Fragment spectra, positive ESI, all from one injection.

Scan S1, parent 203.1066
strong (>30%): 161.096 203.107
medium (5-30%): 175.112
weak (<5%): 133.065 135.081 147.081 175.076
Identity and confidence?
The ion is C13H15O2+. It comes off at 12.1 min.
Assigned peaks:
161.096 C11H13O+ (C2H2O lost)
175.112 C12H15O+ (CO lost)
203.107 C13H15O2+ precursor

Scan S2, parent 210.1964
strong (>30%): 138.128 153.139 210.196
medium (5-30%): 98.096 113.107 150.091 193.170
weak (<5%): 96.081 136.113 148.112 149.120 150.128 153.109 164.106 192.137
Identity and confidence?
Likely formula C12H23N3 ([M+H]+, ion C12H24N3+). It comes off at 13.8 min.
Assigned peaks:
98.096 C6H12N+ (C6H12N2 lost)
113.107 C6H13N2+ (C6H11N lost)
138.128 C9H16N+ (C3H8N2 lost)
153.139 C9H17N2+ (C3H7N lost)
193.170 C12H21N2+ (NH3 lost)
210.196 C12H24N3+ precursor

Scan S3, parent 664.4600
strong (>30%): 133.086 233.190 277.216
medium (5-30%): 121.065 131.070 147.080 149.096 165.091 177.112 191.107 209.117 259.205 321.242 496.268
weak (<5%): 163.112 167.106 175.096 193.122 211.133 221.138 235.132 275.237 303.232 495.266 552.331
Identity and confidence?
Likely formula C34H62O11 ([M+NH4]+, ion C34H66NO11+). Likely class: Benzene and substituted derivatives. It comes off at 13.8 min.
Ranked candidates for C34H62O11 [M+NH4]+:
Oxtoxynol-10, CC(C)(C)CC(C)(C)c1ccc(OCCOCCOCCOCCOCCOCCOCCOCCOCCOCCO)cc1, p=0.47
CCCCCCCCc1ccc(OCCOCCOCCOCCOCCOCCOCCOCCOCCOCCO)cc1, p=0.09
CCCCCC(C)(C)c1ccc(OCCOCCOCCOCCOCCOCCOCCOCCOCCOCCO)cc1, p=0.03
none of these, p=0.41
Assigned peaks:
121.065 C8H9O+
131.070 C6H11O3+
133.086 C6H13O3+
147.080 C10H11O+
149.096 C10H13O+
165.091 C10H13O2+
175.096 C8H15O4+
177.112 C8H17O4+
191.107 C12H15O2+
209.117 C12H17O3+
233.190 C16H25O+
259.205 C18H27O+
277.216 C18H29O2+
321.242 C20H33O3+

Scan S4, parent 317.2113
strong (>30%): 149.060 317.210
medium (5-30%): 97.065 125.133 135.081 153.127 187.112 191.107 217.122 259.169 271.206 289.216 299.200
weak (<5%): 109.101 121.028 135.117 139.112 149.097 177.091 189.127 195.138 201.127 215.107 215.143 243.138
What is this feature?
The ion is C20H29O3+. It comes off at 12.7 min.
Assigned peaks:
97.065 C6H9O+
121.028 C7H5O2+ (C13H24O lost)
125.133 C9H17+ (C11H12O3 lost)
135.081 C9H11O+ (C11H18O2 lost)
149.060 C9H9O2+ (C11H20O lost)
153.127 C10H17O+ (C10H12O2 lost)
187.112 C13H15O+ (C7H14O2 lost)
189.127 C13H17O+ (C7H12O2 lost)
191.107 C12H15O2+ (C8H14O lost)
217.122 C14H17O2+ (C6H12O lost)
259.169 C17H23O2+ (C3H6O lost)
271.206 C19H27O+ (CH2O2 lost)
289.216 C19H29O2+ (CO lost)
299.200 C20H27O2+ (H2O lost)
317.210 C20H29O3+ precursor

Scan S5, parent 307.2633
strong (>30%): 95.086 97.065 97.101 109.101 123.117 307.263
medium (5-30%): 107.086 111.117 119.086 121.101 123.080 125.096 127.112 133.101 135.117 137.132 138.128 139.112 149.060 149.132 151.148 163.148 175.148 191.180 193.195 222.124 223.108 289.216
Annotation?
Likely formula C20H34O2 ([M+H]+, ion C20H35O2+). It comes off at 13.0 min.
Assigned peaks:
95.086 C7H11+
97.065 C6H9O+
97.101 C7H13+
107.086 C8H11+
109.101 C8H13+ (C12H22O2 lost)
111.117 C8H15+ (C12H20O2 lost)
119.086 C9H11+ (C11H24O2 lost)
121.101 C9H13+ (C11H22O2 lost)
123.080 C8H11O+ (C12H24O lost)
123.117 C9H15+ (C11H20O2 lost)
125.096 C8H13O+ (C12H22O lost)
127.112 C8H15O+ (C12H20O lost)
133.101 C10H13+ (C10H22O2 lost)
135.117 C10H15+ (C10H20O2 lost)
137.132 C10H17+ (C10H18O2 lost)
139.112 C9H15O+ (C11H20O lost)
149.132 C11H17+ (C9H18O2 lost)
151.148 C11H19+ (C9H16O2 lost)
163.148 C12H19+ (C8H16O2 lost)
175.148 C13H19+ (C7H16O2 lost)
191.180 C14H23+ (C6H12O2 lost)
193.195 C14H25+ (C6H10O2 lost)
307.263 C20H35O2+ precursor

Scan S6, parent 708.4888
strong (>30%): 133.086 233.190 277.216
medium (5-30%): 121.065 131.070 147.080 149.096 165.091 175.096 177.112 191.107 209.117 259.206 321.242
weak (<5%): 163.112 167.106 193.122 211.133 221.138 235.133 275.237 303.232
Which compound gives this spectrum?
Likely formula C36H66O12 ([M+NH4]+, ion C36H70NO12+). It comes off at 13.6 min.
Ranked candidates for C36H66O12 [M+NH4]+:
Octoxynol-11, CC(C)(C)CC(C)(C)c1ccc(OCCOCCOCCOCCOCCOCCOCCOCCOCCOCCOCCO)cc1, p=0.44
CCCCCCCCc1ccc(OCCOCCOCCOCCOCCOCCOCCOCCOCCOCCOCCO)cc1, p=0.20
none of these, p=0.36
Assigned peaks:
121.065 C8H9O+
131.070 C6H11O3+
133.086 C6H13O3+
147.080 C10H11O+
149.096 C10H13O+
165.091 C10H13O2+
175.096 C8H15O4+
177.112 C8H17O4+
191.107 C12H15O2+
209.117 C12H17O3+
233.190 C16H25O+
259.206 C18H27O+
277.216 C18H29O2+
321.242 C20H33O3+

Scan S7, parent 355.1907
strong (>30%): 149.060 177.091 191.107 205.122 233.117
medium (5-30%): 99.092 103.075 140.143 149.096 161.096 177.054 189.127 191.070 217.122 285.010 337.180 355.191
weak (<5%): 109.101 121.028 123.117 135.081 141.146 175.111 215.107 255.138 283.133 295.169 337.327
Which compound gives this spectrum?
The ion is C22H27O4+. It comes off at 12.7 min.
Assigned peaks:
103.075 C5H11O2+
121.028 C7H5O2+
135.081 C9H11O+
149.060 C9H9O2+
149.096 C10H13O+
161.096 C11H13O+ (C11H14O3 lost)
177.054 C10H9O3+ (C12H18O lost)
177.091 C11H13O2+ (C11H14O2 lost)
189.127 C13H17O+ (C9H10O3 lost)
191.070 C11H11O3+ (C11H16O lost)
191.107 C12H15O2+ (C10H12O2 lost)
205.122 C13H17O2+ (C9H10O2 lost)
215.107 C14H15O2+ (C8H12O2 lost)
217.122 C14H17O2+ (C8H10O2 lost)
233.117 C14H17O3+ (C8H10O lost)
295.169 C20H23O2+ (C2H4O2 lost)
337.180 C22H25O3+ (H2O lost)
355.191 C22H27O4+ precursor

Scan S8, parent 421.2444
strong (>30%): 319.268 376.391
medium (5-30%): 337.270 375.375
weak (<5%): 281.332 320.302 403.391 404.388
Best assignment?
No confident match or formula. It comes off at 11.4 min.

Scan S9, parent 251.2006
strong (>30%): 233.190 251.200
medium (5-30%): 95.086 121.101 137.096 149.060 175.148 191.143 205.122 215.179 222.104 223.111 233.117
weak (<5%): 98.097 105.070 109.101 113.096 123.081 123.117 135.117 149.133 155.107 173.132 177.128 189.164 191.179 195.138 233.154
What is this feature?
The ion is C16H27O2+. It comes off at 13.1 min.
Assigned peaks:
95.086 C7H11+ (C9H16O2 lost)
105.070 C8H9+ (C8H18O2 lost)
109.101 C8H13+ (C8H14O2 lost)
113.096 C7H13O+ (C9H14O lost)
121.101 C9H13+ (C7H14O2 lost)
123.081 C8H11O+ (C8H16O lost)
123.117 C9H15+ (C7H12O2 lost)
135.117 C10H15+ (C6H12O2 lost)
137.096 C9H13O+ (C7H14O lost)
149.133 C11H17+ (C5H10O2 lost)
155.107 C9H15O2+ (C7H12 lost)
173.132 C13H17+ (C3H10O2 lost)
175.148 C13H19+ (C3H8O2 lost)
177.128 C12H17O+ (C4H10O lost)
189.164 C14H21+ (C2H6O2 lost)
191.143 C13H19O+ (C3H8O lost)
191.179 C14H23+ (C2H4O2 lost)
195.138 C12H19O2+ (C4H8 lost)
215.179 C16H23+ (2 H2O lost)
233.190 C16H25O+ (H2O lost)
251.200 C16H27O2+ precursor

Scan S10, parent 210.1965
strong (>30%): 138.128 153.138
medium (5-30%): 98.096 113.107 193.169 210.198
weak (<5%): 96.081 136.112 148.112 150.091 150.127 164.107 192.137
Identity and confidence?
Likely formula C12H23N3 ([M+H]+, ion C12H24N3+). It comes off at 12.3 min.
Assigned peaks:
96.081 C6H10N+ (C6H14N2 lost)
98.096 C6H12N+ (C6H12N2 lost)
113.107 C6H13N2+ (C6H11N lost)
138.128 C9H16N+ (C3H8N2 lost)
153.138 C9H17N2+ (C3H7N lost)
193.169 C12H21N2+ (NH3 lost)
210.198 C12H24N3+ precursor

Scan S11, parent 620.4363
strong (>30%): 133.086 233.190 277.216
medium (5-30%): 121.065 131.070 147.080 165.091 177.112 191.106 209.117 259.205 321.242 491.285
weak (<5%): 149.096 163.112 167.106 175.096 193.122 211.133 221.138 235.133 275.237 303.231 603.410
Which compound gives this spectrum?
Likely formula C32H58O10 ([M+NH4]+, ion C32H62NO10+). Likely class: Benzene and substituted derivatives. It comes off at 14.0 min.
Ranked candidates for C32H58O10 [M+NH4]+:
Igepal CA, CC(C)(C)CC(C)(C)c1ccc(OCCOCCOCCOCCOCCOCCOCCOCCOCCO)cc1, p=0.44
CCCCCCCCc1ccc(OCCOCCOCCOCCOCCOCCOCCOCCOCCO)cc1, p=0.14
none of these, p=0.42
Assigned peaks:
121.065 C8H9O+
131.070 C6H11O3+
133.086 C6H13O3+
147.080 C10H11O+
149.096 C10H13O+
165.091 C10H13O2+
175.096 C8H15O4+
177.112 C8H17O4+
191.106 C12H15O2+
209.117 C12H17O3+
233.190 C16H25O+
259.205 C18H27O+
277.216 C18H29O2+
321.242 C20H33O3+
491.285 C24H43O10+ (C8H19N lost)
603.410 C32H59O10+ (NH3 lost)

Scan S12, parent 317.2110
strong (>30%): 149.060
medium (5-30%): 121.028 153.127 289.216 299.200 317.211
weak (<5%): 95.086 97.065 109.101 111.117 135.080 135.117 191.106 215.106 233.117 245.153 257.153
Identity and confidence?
The ion is C20H29O3+. It comes off at 11.7 min.
Assigned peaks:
121.028 C7H5O2+ (C13H24O lost)
135.080 C9H11O+ (C11H18O2 lost)
149.060 C9H9O2+ (C11H20O lost)
153.127 C10H17O+ (C10H12O2 lost)
245.153 C16H21O2+ (C4H8O lost)
257.153 C17H21O2+ (C3H8O lost)
289.216 C19H29O2+ (CO lost)
299.200 C20H27O2+ (H2O lost)
317.211 C20H29O3+ precursor

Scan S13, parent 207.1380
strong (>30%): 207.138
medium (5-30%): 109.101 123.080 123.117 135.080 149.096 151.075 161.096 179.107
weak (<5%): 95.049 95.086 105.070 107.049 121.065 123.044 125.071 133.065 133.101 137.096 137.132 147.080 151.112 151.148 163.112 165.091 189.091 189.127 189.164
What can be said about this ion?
Likely formula C13H18O2 ([M+H]+, ion C13H19O2+). It comes off at 12.6 min.
Assigned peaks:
95.049 C6H7O+ (C7H12O lost)
95.086 C7H11+ (C6H8O2 lost)
105.070 C8H9+ (C5H10O2 lost)
107.049 C7H7O+ (C6H12O lost)
109.101 C8H13+ (C5H6O2 lost)
121.065 C8H9O+ (C5H10O lost)
123.044 C7H7O2+ (C6H12 lost)
123.080 C8H11O+ (C5H8O lost)
123.117 C9H15+ (C4H4O2 lost)
133.065 C9H9O+ (C4H10O lost)
133.101 C10H13+ (C3H6O2 lost)
135.080 C9H11O+ (C4H8O lost)
137.096 C9H13O+ (C4H6O lost)
137.132 C10H17+ (C3H2O2 lost)
147.080 C10H11O+ (C3H8O lost)
149.096 C10H13O+ (C3H6O lost)
151.075 C9H11O2+ (C4H8 lost)
151.112 C10H15O+ (C3H4O lost)
151.148 C11H19+ (C2O2 lost)
161.096 C11H13O+ (C2H6O lost)
163.112 C11H15O+ (C2H4O lost)
165.091 C10H13O2+ (C3H6 lost)
179.107 C11H15O2+ (C2H4 lost)
189.127 C13H17O+ (H2O lost)
207.138 C13H19O2+ precursor

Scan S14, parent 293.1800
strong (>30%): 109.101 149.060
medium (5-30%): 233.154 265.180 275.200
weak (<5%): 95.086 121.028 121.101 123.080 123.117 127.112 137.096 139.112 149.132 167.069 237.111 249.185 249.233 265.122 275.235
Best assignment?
Unassigned. It comes off at 12.9 min.

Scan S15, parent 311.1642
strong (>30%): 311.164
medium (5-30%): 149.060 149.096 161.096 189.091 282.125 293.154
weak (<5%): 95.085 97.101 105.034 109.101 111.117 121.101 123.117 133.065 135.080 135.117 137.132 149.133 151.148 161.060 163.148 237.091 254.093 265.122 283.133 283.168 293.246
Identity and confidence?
The ion is C20H23O3+. It comes off at 12.8 min.
Assigned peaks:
95.085 C7H11+
97.101 C7H13+
105.034 C7H5O+
109.101 C8H13+
111.117 C8H15+
121.101 C9H13+ (C11H10O3 lost)
123.117 C9H15+ (C11H8O3 lost)
133.065 C9H9O+ (C11H14O2 lost)
135.080 C9H11O+ (C11H12O2 lost)
135.117 C10H15+ (C10H8O3 lost)
137.132 C10H17+ (C10H6O3 lost)
149.060 C9H9O2+ (C11H14O lost)
149.096 C10H13O+ (C10H10O2 lost)
149.133 C11H17+ (C9H6O3 lost)
161.060 C10H9O2+ (C10H14O lost)
161.096 C11H13O+ (C9H10O2 lost)
163.148 C12H19+ (C8H4O3 lost)
189.091 C12H13O2+ (C8H10O lost)
237.091 C16H13O2+ (C4H10O lost)
265.122 C18H17O2+ (C2H6O lost)
282.125 C18H18O3+•
283.133 C18H19O3+ (C2H4 lost)
283.168 C19H23O2+ (CO lost)
293.154 C20H21O2+ (H2O lost)
311.164 C20H23O3+ precursor

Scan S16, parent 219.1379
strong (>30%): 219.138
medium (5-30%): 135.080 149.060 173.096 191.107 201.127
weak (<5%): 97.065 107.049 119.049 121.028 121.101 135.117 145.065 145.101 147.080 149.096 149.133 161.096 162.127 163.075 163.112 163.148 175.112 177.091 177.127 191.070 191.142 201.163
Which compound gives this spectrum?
The ion is C14H19O2+. It comes off at 11.6 min.
Assigned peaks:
97.065 C6H9O+ (C8H10O lost)
107.049 C7H7O+ (C7H12O lost)
119.049 C8H7O+ (C6H12O lost)
121.028 C7H5O2+ (C7H14 lost)
121.101 C9H13+ (C5H6O2 lost)
135.080 C9H11O+ (C5H8O lost)
135.117 C10H15+ (C4H4O2 lost)
145.065 C10H9O+ (C4H10O lost)
145.101 C11H13+ (C3H6O2 lost)
147.080 C10H11O+ (C4H8O lost)
149.060 C9H9O2+ (C5H10 lost)
149.096 C10H13O+ (C4H6O lost)
149.133 C11H17+ (C3H2O2 lost)
161.096 C11H13O+ (C3H6O lost)
163.075 C10H11O2+ (C4H8 lost)
163.112 C11H15O+ (C3H4O lost)
163.148 C12H19+ (C2O2 lost)
173.096 C12H13O+ (C2H6O lost)
175.112 C12H15O+ (C2H4O lost)
177.091 C11H13O2+ (C3H6 lost)
177.127 C12H17O+ (C2H2O lost)
191.107 C12H15O2+ (C2H4 lost)
201.127 C14H17O+ (H2O lost)
219.138 C14H19O2+ precursor

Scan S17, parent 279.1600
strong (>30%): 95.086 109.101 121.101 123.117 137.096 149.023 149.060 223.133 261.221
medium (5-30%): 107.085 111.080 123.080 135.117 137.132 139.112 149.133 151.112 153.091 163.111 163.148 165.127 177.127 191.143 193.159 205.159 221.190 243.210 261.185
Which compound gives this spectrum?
Likely formula C16H22O4 ([M+H]+, ion C16H23O4+). Likely class: Benzene and substituted derivatives. It comes off at 12.4 min.
Ranked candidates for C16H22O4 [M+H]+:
Dibutyl phthalate, CCCCOC(=O)c1ccccc1C(=O)OCCCC, p=0.19
Diisobutyl phthalate, CC(C)COC(=O)c1ccccc1C(=O)OCC(C)C, p=0.12
none of these, p=0.69
Assigned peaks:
95.086 C7H11+ (C9H12O4 lost)
107.085 C8H11+ (C8H12O4 lost)
109.101 C8H13+ (C8H10O4 lost)
111.080 C7H11O+ (C9H12O3 lost)
121.101 C9H13+ (C7H10O4 lost)
123.080 C8H11O+ (C8H12O3 lost)
123.117 C9H15+ (C7H8O4 lost)
135.117 C10H15+ (C6H8O4 lost)
137.096 C9H13O+ (C7H10O3 lost)
137.132 C10H17+ (C6H6O4 lost)
139.112 C9H15O+ (C7H8O3 lost)
149.023 C8H5O3+ (C8H18O lost)
149.060 C9H9O2+ (C7H14O2 lost)
149.133 C11H17+ (C5H6O4 lost)
151.112 C10H15O+ (C6H8O3 lost)
153.091 C9H13O2+ (C7H10O2 lost)
163.111 C11H15O+ (C5H8O3 lost)
163.148 C12H19+ (C4H4O4 lost)
165.127 C11H17O+ (C5H6O3 lost)
177.127 C12H17O+ (C4H6O3 lost)
191.143 C13H19O+ (C3H4O3 lost)
193.159 C13H21O+ (C3H2O3 lost)
205.159 C14H21O+ (C2H2O3 lost)
223.133 C13H19O3+ (C3H4O lost)

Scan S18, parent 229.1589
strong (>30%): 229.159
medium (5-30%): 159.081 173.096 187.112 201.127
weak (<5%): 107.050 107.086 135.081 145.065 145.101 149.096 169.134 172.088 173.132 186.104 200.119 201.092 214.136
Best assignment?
The ion is C16H21O+. It comes off at 12.9 min.
Assigned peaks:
107.086 C8H11+ (C8H10O lost)
135.081 C9H11O+ (C7H10 lost)
145.065 C10H9O+ (C6H12 lost)
159.081 C11H11O+ (C5H10 lost)
173.096 C12H13O+ (C4H8 lost)
187.112 C13H15O+ (C3H6 lost)
200.119 C14H16O+•
201.127 C14H17O+ (C2H4 lost)
229.159 C16H21O+ precursor

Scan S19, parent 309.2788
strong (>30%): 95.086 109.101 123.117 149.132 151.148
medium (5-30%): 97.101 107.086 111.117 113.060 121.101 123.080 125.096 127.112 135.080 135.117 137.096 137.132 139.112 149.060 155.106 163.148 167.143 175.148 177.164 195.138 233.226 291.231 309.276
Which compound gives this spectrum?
Likely formula C20H36O2 ([M+H]+, ion C20H37O2+). It comes off at 13.5 min.
Assigned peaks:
95.086 C7H11+
97.101 C7H13+
107.086 C8H11+
109.101 C8H13+
111.117 C8H15+ (C12H22O2 lost)
113.060 C6H9O2+ (C14H28 lost)
121.101 C9H13+ (C11H24O2 lost)
123.080 C8H11O+ (C12H26O lost)
123.117 C9H15+ (C11H22O2 lost)
125.096 C8H13O+ (C12H24O lost)
127.112 C8H15O+ (C12H22O lost)
135.080 C9H11O+ (C11H26O lost)
135.117 C10H15+ (C10H22O2 lost)
137.096 C9H13O+ (C11H24O lost)
137.132 C10H17+ (C10H20O2 lost)
139.112 C9H15O+ (C11H22O lost)
149.132 C11H17+ (C9H20O2 lost)
151.148 C11H19+ (C9H18O2 lost)
155.106 C9H15O2+ (C11H22 lost)
163.148 C12H19+ (C8H18O2 lost)
167.143 C11H19O+ (C9H18O lost)
177.164 C13H21+ (C7H16O2 lost)
195.138 C12H19O2+ (C8H18 lost)
233.226 C17H29+ (C3H8O2 lost)
309.276 C20H37O2+ precursor

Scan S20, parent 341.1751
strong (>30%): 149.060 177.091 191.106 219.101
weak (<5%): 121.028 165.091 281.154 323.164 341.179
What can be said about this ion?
The ion is C21H25O4+. It comes off at 11.3 min.
Assigned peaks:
149.060 C9H9O2+ (C12H16O2 lost)
177.091 C11H13O2+ (C10H12O2 lost)
191.106 C12H15O2+ (C9H10O2 lost)
219.101 C13H15O3+ (C8H10O lost)
323.164 C21H23O3+ (H2O lost)

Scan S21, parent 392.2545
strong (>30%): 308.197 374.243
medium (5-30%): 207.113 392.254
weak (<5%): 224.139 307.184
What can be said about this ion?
Likely formula C21H33N3O4 ([M+H]+, ion C21H34N3O4+). Likely class: Benzene and substituted derivatives. It comes off at 11.4 min.
Ranked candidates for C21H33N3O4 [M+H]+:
CC(C)(C)C(=O)Nc1cc(NC(=O)C(C)(C)C)c(O)c(NC(=O)C(C)(C)C)c1 (in silico), p=0.04
CC(C)CC(=O)Nc1cc(NC(=O)CC(C)C)c(O)c(NC(=O)CC(C)C)c1 (in silico), p=0.04
CCCCC(=O)Nc1cc(NC(=O)CCCC)c(O)c(NC(=O)CCCC)c1 (in silico), p=0.03
none of these, p=0.89
Assigned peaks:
207.113 C11H15N2O2+ (C10H19NO2 lost)
308.197 C16H26N3O3+ (C5H8O lost)
374.243 C21H32N3O3+ (H2O lost)
392.254 C21H34N3O4+ precursor

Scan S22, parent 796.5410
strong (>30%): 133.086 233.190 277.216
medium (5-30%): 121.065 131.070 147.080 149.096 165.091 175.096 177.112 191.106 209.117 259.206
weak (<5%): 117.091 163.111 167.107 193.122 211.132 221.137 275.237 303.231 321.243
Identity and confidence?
Likely formula C40H74O14 ([M+NH4]+, ion C40H78NO14+). It comes off at 13.3 min.
Ranked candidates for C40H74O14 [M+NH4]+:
Triton X-100.13, CC(C)(C)CC(C)(C)c1ccc(OCCOCCOCCOCCOCCOCCOCCOCCOCCOCCOCCOCCOCCO)cc1, p=0.46
CCCCCCCCc1ccc(OCCOCCOCCOCCOCCOCCOCCOCCOCCOCCOCCOCCOCCO)cc1, p=0.13
none of these, p=0.41
Assigned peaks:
121.065 C8H9O+
131.070 C6H11O3+
133.086 C6H13O3+
147.080 C10H11O+
149.096 C10H13O+
165.091 C10H13O2+
175.096 C8H15O4+
177.112 C8H17O4+
191.106 C12H15O2+
209.117 C12H17O3+
233.190 C16H25O+
259.206 C18H27O+
277.216 C18H29O2+
321.243 C20H33O3+

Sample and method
Organism: Homo sapiens
MS platform: LTQ Orbitrap Velos
Run details: material: primary human airway epithelial cells; method: lipidomics LC-MS/MS positive mode, HSS T3 column, LTQ Orbitrap Velos; treatment: icMERS-CoV infection; time: 48 h
Project: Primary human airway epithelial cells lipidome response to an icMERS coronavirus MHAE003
